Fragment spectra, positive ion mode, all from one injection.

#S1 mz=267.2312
strong (>30%): 249.185 127.112 [C8H15O+] 109.101 [C8H13+] 97.101 [C7H13+] 95.086 [C7H11+] 83.086 [C6H11+] 81.070 [C6H9+] 71.086 [C5H11+] 69.070 [C5H9+] 67.055 [C5H7+] 57.070 [C4H9+]
medium (5-30%): 231.211 [C17H27+ (loss of 2 H2O)] 161.133 151.113 149.133 [C11H17+] 147.117 137.097 [C9H13O+] 135.117 [C10H15+] 133.102 [C10H13+] 123.117 [C9H15+] 123.080 [C8H11O+] 121.101 [C9H13+] 119.086 [C9H11+] 111.117 [C8H15+] 109.065 [C7H9O+] 107.086 [C8H11+] 105.071 [C8H9+] 99.081 [C6H11O+] 98.985 93.070 [C7H9+] 91.055 [C7H7+] 85.065 [C5H9O+] 79.055 [C6H7+] 73.029 71.050 [C4H7O+] 55.055 [C4H7+]
-> Level 3: related to FA 18:1, with -CH4 (-16.0313 Da). Formula C17H30O2, [M+H]+. The formula is firmer than the structure. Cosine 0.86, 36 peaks. Elutes at 282 s.

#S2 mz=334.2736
strong (>30%): 138.091 [C8H12NO+] 121.065 [C8H9O+]
medium (5-30%): 334.274 [precursor]
weak (<5%): 122.068 109.101 95.086 [C7H11+] 81.070 71.086 69.070 57.070 [C4H9+]
-> Best ion formula, uncertain: C21H36NO2+. Elutes at 283 s.

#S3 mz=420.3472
strong (>30%): 402.337 [C26H44NO2+ (loss of H2O)] 138.091 [C8H12NO+] 121.065 [C8H9O+]
medium (5-30%): 403.343 122.068
weak (<5%): 135.117 [C10H15+] 109.101 [C8H13+] 95.086 [C7H11+] 89.060 83.086 [C6H11+] 81.070 [C6H9+] 69.070 [C5H9+]
-> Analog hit: 3-hydroxyhexadecanoyl tyramine | CCCCCCCCCCCCCC(O)CC(=O)NCCc1ccc(O)cc1 | [M+H]+ | delta +28.0313 | +C2H4. That gives C26H45NO3 ([M+H]+). Most simply C2H4 more (chain two carbons longer, or two methyls), position undetermined. The scaffold is a hypothesis. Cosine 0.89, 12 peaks. Elutes at 283 s.

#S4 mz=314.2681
strong (>30%): 279.232 [C18H31O2+ (loss of H2O + NH3)] 135.117 [C10H15+] 109.101 [C8H13+] 95.086 [C7H11+] 81.070 [C6H9+] 69.070 [C5H9+]
medium (5-30%): 297.242 [C18H33O3+ (loss of NH3)] 280.235 261.222 [C18H29O+ (loss of 2 H2O + NH3)] 243.211 [C18H27+ (loss of H9NO3)] 233.226 [C17H29+ (loss of CH7NO3)] 183.138 [C11H19O2+] 161.133 [C12H17+] 153.128 [C10H17O+] 149.132 [C11H17+] 141.128 [C9H17O+] 137.132 [C10H17+] 133.101 [C10H13+] 125.096 [C8H13O+] 123.117 [C9H15+] 121.101 [C9H13+] 119.086 [C9H11+] 111.117 [C8H15+] 111.081 [C7H11O+] 107.086 [C8H11+] 97.101 [C7H13+] 97.065 [C6H9O+] 93.070 [C7H9+] 85.101 [C6H13+] 85.065 [C5H9O+] 83.086 [C6H11+] 79.054 [C6H7+] 71.086 [C5H11+] 67.055 [C5H7+] 57.070 [C4H9+] 55.055 [C4H7+]
-> The ion is C18H36NO3+. Elutes at 285 s.

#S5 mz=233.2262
strong (>30%): 233.225 [precursor] 217.158 135.117 [C10H15+ (loss of C7H14)] 121.101 [C9H13+] 95.086 [C7H11+]
medium (5-30%): 151.148 [C11H19+ (loss of C6H10)] 149.132 [C11H17+ (loss of C6H12)] 109.101 [C8H13+] 107.086 [C8H11+] 93.070 [C7H9+] 81.070 [C6H9+] 79.054 [C6H7+] 67.055 [C5H7+] 57.070 [C4H9+]
weak (<5%): 150.067 69.070 [C5H9+] 55.055 [C4H7+]
-> The ion is C17H29+. Elutes at 286 s.

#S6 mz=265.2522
strong (>30%): 265.252 [precursor] 247.242 [C18H31+ (loss of H2O)] 149.133 [C11H17+] 135.117 [C10H15+] 121.101 [C9H13+] 109.101 [C8H13+] 97.101 [C7H13+] 95.086 [C7H11+] 83.086 [C6H11+] 81.070 [C6H9+] 69.070 [C5H9+] 67.055 [C5H7+] 55.055 [C4H7+]
medium (5-30%): 248.246 191.179 [C14H23+ (loss of C4H10O)] 177.164 [C13H21+ (loss of C5H12O)] 165.164 [C12H21+] 163.148 [C12H19+] 151.148 [C11H19+] 137.133 [C10H17+] 125.133 [C9H17+] 123.117 [C9H15+] 111.117 [C8H15+] 111.080 [C7H11O+] 107.086 [C8H11+] 99.080 [C6H11O+] 97.065 [C6H9O+] 93.070 [C7H9+] 85.101 [C6H13+] 85.065 [C5H9O+] 79.054 [C6H7+] 71.086 [C5H11+] 71.049 [C4H7O+] 57.070 [C4H9+]
weak (<5%): 139.112 [C9H15O+] 125.096 [C8H13O+]
-> The ion is C18H33O+. Elutes at 287 s.

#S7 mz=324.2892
strong (>30%): 265.252 [C18H33O+ (loss of C2H5NO)] 247.242 [C18H31+ (loss of C2H7NO2)] 163.148 [C12H19+] 153.127 [C10H17O+] 149.132 [C11H17+] 139.112 [C9H15O+] 135.117 [C10H15+] 125.096 [C8H13O+] 121.101 [C9H13+] 109.101 [C8H13+] 107.085 [C8H11+] 97.101 [C7H13+] 95.085 [C7H11+] 85.101 [C6H13+] 83.086 [C6H11+] 81.070 [C6H9+] 71.086 [C5H11+] 69.070 [C5H9+] 57.070 [C4H9+]
medium (5-30%): 283.262 195.174 [C13H23O+] 191.179 [C14H23+] 181.159 177.164 [C13H21+] 167.143 [C11H19O+] 143.107 137.132 [C10H17+] 129.091 123.117 [C9H15+] 115.075 111.117 [C8H15+] 111.080 [C7H11O+] 97.065 [C6H9O+] 93.070 [C7H9+] 67.055 [C5H7+] 55.055 [C4H7+]
-> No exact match. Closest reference: FA 18:1 amide ([M+H]+ 282.2791), shifted by +42.0106 (+C2H2O). Formula C20H37NO2, [M+H]+. Suggests an acetyl group added. Treat the relationship as a lead only. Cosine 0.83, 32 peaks. Elutes at 287 s.

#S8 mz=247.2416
strong (>30%): 247.242 [precursor] 149.133 [C11H17+ (loss of C7H14)] 135.117 [C10H15+] 121.101 [C9H13+] 95.086 [C7H11+] 81.070 [C6H9+]
medium (5-30%): 191.179 [C14H23+ (loss of C4H8)] 177.164 [C13H21+ (loss of C5H10)] 165.164 [C12H21+ (loss of C6H10)] 163.148 [C12H19+ (loss of C6H12)] 151.148 [C11H19+ (loss of C7H12)] 137.132 [C10H17+] 124.087 123.117 [C9H15+] 109.101 [C8H13+] 107.086 [C8H11+] 97.101 [C7H13+] 93.070 [C7H9+] 83.086 [C6H11+] 79.054 [C6H7+] 69.070 [C5H9+] 67.055 [C5H7+] 57.070 [C4H9+] 55.055 [C4H7+]
weak (<5%): 205.195 [C15H25+ (loss of C3H6)] 150.136 136.120 122.105 111.117 [C8H15+] 91.054 71.086 [C5H11+]
-> The ion is C18H31+. Elutes at 288 s.

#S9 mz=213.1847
strong (>30%): 195.175 [C13H23O+ (loss of H2O)] 177.164 [C13H21+ (loss of 2 H2O)] 135.117 [C10H15+ (loss of C3H10O2)] 121.101 107.086 [C8H11+] 97.101 [C7H13+] 97.065 [C6H9O+] 95.086 [C7H11+] 93.070 [C7H9+] 83.086 [C6H11+] 81.070 [C6H9+] 71.086 [C5H11+] 69.070 [C5H9+] 57.070 [C4H9+] 55.055 [C4H7+]
medium (5-30%): 153.128 [C10H17O+ (loss of C3H8O)] 149.941 149.132 [C11H17+ (loss of C2H8O2)] 139.112 [C9H15O+ (loss of C4H10O)] 137.133 [C10H17+ (loss of C3H8O2)] 131.930 129.091 [C7H13O2+ (loss of C6H12)] 125.096 [C8H13O+ (loss of C5H12O)] 123.117 [C9H15+ (loss of C4H10O2)] 115.076 [C6H11O2+ (loss of C7H14)] 111.117 [C8H15+] 111.081 [C7H11O+] 109.101 [C8H13+] 99.080 [C6H11O+] 88.076 85.101 [C6H13+] 85.065 [C5H9O+] 83.049 [C5H7O+] 79.055 [C6H7+] 67.055 [C5H7+] 57.034 [C3H5O+]
-> The ion is C13H25O2+. Elutes at 288 s.
Structure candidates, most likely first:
- 13-Hydroxytridecanoic acid, O=C(O)CCCCCCCCCCCCO as [M+H-H2O]+: 0.04
- delta-Tridecalactone, CCCCCCCCC1CCCC(=O)O1 as [M+H]+: 0.04
- 8-hydroxytridecanoic acid, CCCCCC(O)CCCCCCC(=O)O as [M+H-H2O]+: 0.03
- other: 0.89

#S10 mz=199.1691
strong (>30%): 181.159 [C12H21O+ (loss of H2O)] 163.148 [C12H19+ (loss of 2 H2O)] 121.101 [C9H13+ (loss of C3H10O2)] 107.086 [C8H11+ (loss of C4H12O2)] 97.101 [C7H13+] 95.086 [C7H11+] 83.086 [C6H11+] 81.070 [C6H9+] 69.070 [C5H9+] 57.070 [C4H9+] 55.055 [C4H7+]
medium (5-30%): 164.152 139.148 [C10H19+ (loss of C2H4O2)] 139.112 [C9H15O+ (loss of C3H8O)] 135.117 [C10H15+ (loss of C2H8O2)] 128.951 125.096 [C8H13O+ (loss of C4H10O)] 123.117 [C9H15+ (loss of C3H8O2)] 115.076 [C6H11O2+ (loss of C6H12)] 111.117 [C8H15+ (loss of C4H8O2)] 111.081 [C7H11O+ (loss of C5H12O)] 109.101 [C8H13+ (loss of C4H10O2)] 99.081 [C6H11O+] 97.065 [C6H9O+] 93.070 [C7H9+] 85.101 [C6H13+] 85.065 [C5H9O+] 83.049 [C5H7O+] 79.054 [C6H7+] 74.097 71.086 [C5H11+] 71.050 [C4H7O+] 67.055 [C5H7+]
weak (<5%): 100.076 59.050 [C3H7O+] 57.034 [C3H5O+]
-> The ion is C12H23O2+. Elutes at 288 s.
Structure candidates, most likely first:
- 5-Dodecanolide, CCCCCCCC1CCCC(=O)O1 as [M+H]+: 0.30
- 3-hydroxylauric acid, CCCCCCCCCC(O)CC(=O)O as [M+H-H2O]+: 0.03
- other: 0.67

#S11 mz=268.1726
strong (>30%): 268.173 [precursor] 250.162 [C15H24NS+ (loss of H2O)]
medium (5-30%): 251.166 152.053 [C8H10NS+] 128.053 [C6H10NS+] 127.045 126.037 [C6H8NS+] 123.117 [C9H15+] 100.022 [C4H6NS+] 81.070 [C6H9+] 70.995 [C3H3S+] 69.070 [C5H9+]
weak (<5%): 194.100 153.061 140.053 [C7H10NS+] 95.086 [C7H11+]
-> Ion C15H26NOS+, likely [M+H]+ of C15H25NOS; structure open. Class: Azoles. Elutes at 289 s.

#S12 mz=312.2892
strong (>30%): 294.279 [C19H36NO+ (loss of H2O)] 252.269 [C17H34N+ (loss of C2H4O2)] 95.086 [C7H11+] 81.070 [C6H9+] 62.060 [C2H8NO+]
medium (5-30%): 312.289 [precursor] 253.272 123.117 [C9H15+] 109.101 [C8H13+] 97.101 [C7H13+] 83.086 [C6H11+] 72.045 [C3H6NO+] 69.070 [C5H9+] 67.055 [C5H7+] 60.045 [C2H6NO+] 57.070 [C4H9+] 55.055 [C4H7+]
weak (<5%): 295.282 270.279 137.132 [C10H17+] 111.117 [C8H15+] 76.076 71.086 56.050
-> The ion is C19H38NO2+. Elutes at 289 s.

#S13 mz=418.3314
strong (>30%): 138.091 [C8H12NO+] 121.065 [C8H9O+]
medium (5-30%): 418.335 [precursor] 109.101 [C8H13+] 95.086 [C7H11+] 81.070 [C6H9+] 71.086 [C5H11+] 57.070 [C4H9+]
weak (<5%): 122.068 121.101 107.086 [C8H11+] 97.101 93.070 83.086 69.070 67.055 [C5H7+]
-> Ion C26H44NO3+, likely [M+H]+ of C26H43NO3; structure open. Class: Phenols. Elutes at 290 s.

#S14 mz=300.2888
strong (>30%): 282.279 [C18H36NO+ (loss of H2O)] 240.269 [C16H34N+ (loss of C2H4O2)] 173.133 133.101 [C10H13+] 111.117 [C8H15+] 109.101 [C8H13+] 99.081 [C6H11O+] 97.101 [C7H13+] 95.086 [C7H11+] 83.086 [C6H11+] 81.070 [C6H9+] 71.086 [C5H11+] 69.070 [C5H9+] 67.055 [C5H7+] 57.070 [C4H9+] 55.055 [C4H7+]
medium (5-30%): 300.290 [precursor] 263.237 245.226 175.148 163.148 [C12H19+] 161.133 [C12H17+] 149.133 [C11H17+] 147.117 [C11H15+] 135.117 [C10H15+] 123.117 [C9H15+] 121.101 [C9H13+] 119.086 [C9H11+] 107.086 [C8H11+] 96.089 93.070 [C7H9+] 90.055 [C3H8NO2+] 85.065 [C5H9O+] 82.073 72.045 [C3H6NO+] 60.045 [C2H6NO+]
-> The ion is C18H38NO2+. Elutes at 290 s.
Structure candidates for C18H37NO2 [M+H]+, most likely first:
- 6-hydroxyoctadecanamide, CCCCCCCCCCCCC(O)CCCCC(N)=O: 0.05
- 7-hydroxyoctadecanamide, CCCCCCCCCCCC(O)CCCCCC(N)=O: 0.04
- 3-hydroxyoctadecanamide, CCCCCCCCCCCCCCCC(O)CC(N)=O (in silico): 0.04
- 4-hydroxyoctadecanamide, CCCCCCCCCCCCCCC(O)CCC(N)=O: 0.03
- other: 0.84

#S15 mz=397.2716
strong (>30%): 113.000 [CH6O4P+] 75.044 [C3H7O2+]
medium (5-30%): 121.065 [C8H9O+] 119.086 [C9H11+] 109.101 [C8H13+] 97.101 [C7H13+] 95.086 [C7H11+] 86.097 85.101 [C6H13+] 83.086 [C6H11+] 81.070 [C6H9+] 71.086 [C5H11+] 69.070 [C5H9+] 61.040 57.070 [C4H9+] 57.034 [C3H5O+]
weak (<5%): 361.310 285.279 169.026 135.117 132.102 123.117 121.101 [C9H13+] 111.117 107.086 [C8H11+] 67.055
-> Ion C19H42O6P+, likely [M+H]+ of C19H41O6P; structure open. Elutes at 291 s.
Structure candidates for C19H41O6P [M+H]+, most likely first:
- CCCCCCCCCCCCCCCOCC(O)COP(=O)(O)OC (in silico): 0.13
- other: 0.87

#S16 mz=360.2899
strong (>30%): 360.290 [precursor] 121.065 [C8H9O+]
medium (5-30%): 319.225 296.294 138.091 [C8H12NO+] 97.101 [C7H13+] 95.086 [C7H11+] 93.070 [C7H9+] 83.086 [C6H11+] 81.070 [C6H9+] 69.070 [C5H9+] 67.055 [C5H7+]
weak (<5%): 328.284 320.228 135.117 [C10H15+] 123.117 [C9H15+] 122.069 121.102 [C9H13+] 109.101 [C8H13+] 107.086 [C8H11+] 57.070 [C4H9+] 55.055 [C4H7+]
-> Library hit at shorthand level: FA 15:1 amide of tyramine | C23H37NO2 | [M+H]+. Elutes at 292 s.

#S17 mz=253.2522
strong (>30%): 253.253 [precursor] 141.127 [C9H17O+] 123.117 [C9H15+] 109.101 [C8H13+] 95.086 [C7H11+] 81.070 [C6H9+] 71.086 [C5H11+] 67.055 [C5H7+] 57.070 [C4H9+]
medium (5-30%): 235.242 [C17H31+ (loss of H2O)] 137.133 [C10H17+] 111.117 [C8H15+] 97.101 [C7H13+] 83.086 [C6H11+] 73.065 [C4H9O+] 69.070 [C5H9+] 55.055 [C4H7+]
weak (<5%): 169.159 [C11H21O+ (loss of C6H12)] 151.149 85.065 71.049
-> The ion is C17H33O+. Elutes at 295 s.

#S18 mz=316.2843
strong (>30%): 299.258 [C18H35O3+ (loss of NH3)] 263.237 [C18H31O+ (loss of 2 H2O + NH3)] 245.226 [C18H29+ (loss of H9NO3)] 141.128 97.101 [C7H13+] 83.086 [C6H11+] 81.070 [C6H9+] 71.086 [C5H11+] 57.070 [C4H9+]
medium (5-30%): 300.261 281.247 [C18H33O2+ (loss of H2O + NH3)] 253.253 [C17H33O+ (loss of CH5NO2)] 193.159 179.180 179.143 175.148 165.128 163.148 [C12H19+] 161.132 [C12H17+] 151.112 [C10H15O+] 149.133 [C11H17+] 147.117 [C11H15+] 137.133 [C10H17+] 135.117 [C10H15+] 133.101 [C10H13+] 125.133 123.117 [C9H15+] 121.101 [C9H13+] 119.086 [C9H11+] 111.117 [C8H15+] 109.101 [C8H13+] 107.086 [C8H11+] 95.086 [C7H11+] 69.070 [C5H9+] 67.055 [C5H7+] 55.055 [C4H7+]
-> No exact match. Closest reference: Neodihydroprotolichesterinic acid, CC1C(=O)OC(CCCCCCCCCC(C)(C)C)C1C(=O)O ([M+NH4]+ 344.2795), shifted by -27.9949 (-CO). Formula C18H34O3, [M+NH4]+. The scaffold is a hypothesis. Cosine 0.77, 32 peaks. Elutes at 296 s.

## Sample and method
Source given for the study: environmental samples
Acquired on: Q Exactive
Preparation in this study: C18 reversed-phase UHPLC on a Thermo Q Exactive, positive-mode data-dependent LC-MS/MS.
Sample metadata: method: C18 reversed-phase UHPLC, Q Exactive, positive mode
Title: EMP 500 Metabolomics
Tags: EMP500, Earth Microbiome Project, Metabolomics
